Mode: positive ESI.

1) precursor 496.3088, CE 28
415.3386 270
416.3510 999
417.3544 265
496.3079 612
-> Composition C27H46NO5S+; not identified further. Likely class: Steroids and steroid derivatives.
Assigned peaks: m/z 496.3079 C27H46NO5S+ precursor | m/z 416.3510 C27H46NO2+ loss of SO3

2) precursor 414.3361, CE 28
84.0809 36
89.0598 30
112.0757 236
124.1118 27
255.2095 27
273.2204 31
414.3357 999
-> Composition C27H44NO2+; not identified further. Possibly formed in the source.
Assigned peaks: m/z 414.3357 C27H44NO2+ precursor | m/z 273.2204 C19H29O+ | m/z 124.1118 C8H14N+ | m/z 112.0757 C6H10NO+ | m/z 84.0809 C5H10N+

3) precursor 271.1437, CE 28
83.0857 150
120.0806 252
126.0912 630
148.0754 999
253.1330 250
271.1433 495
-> Ion C16H19N2O2+, likely [M+H]+ of C16H18N2O2; structure open.
Assigned peaks: m/z 271.1433 C16H19N2O2+ precursor | m/z 253.1330 C16H17N2O+ loss of H2O | m/z 148.0754 C9H10NO+ | m/z 126.0912 C7H12NO+ | m/z 120.0806 C8H10N+ | m/z 83.0857 C6H11+

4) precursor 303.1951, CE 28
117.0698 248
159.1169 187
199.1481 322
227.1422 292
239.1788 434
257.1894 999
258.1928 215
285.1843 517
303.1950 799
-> Composition C19H27O3+; not identified further.
Assigned peaks: m/z 303.1950 C19H27O3+ precursor | m/z 285.1843 C19H25O2+ loss of H2O | m/z 257.1894 C18H25O+ loss of CH2O2 | m/z 239.1788 C18H23+ loss of CH2O2 + H2O | m/z 227.1422 C16H19O+ loss of C3H8O2 | m/z 199.1481 C15H19+ | m/z 159.1169 C12H15+ | m/z 117.0698 C9H9+

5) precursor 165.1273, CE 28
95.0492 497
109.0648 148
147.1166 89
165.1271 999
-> Composition C11H17O+; not identified further.
Assigned peaks: m/z 165.1271 C11H17O+ precursor | m/z 147.1166 C11H15+ loss of H2O | m/z 109.0648 C7H9O+ loss of C4H8 | m/z 95.0492 C6H7O+ loss of C5H10
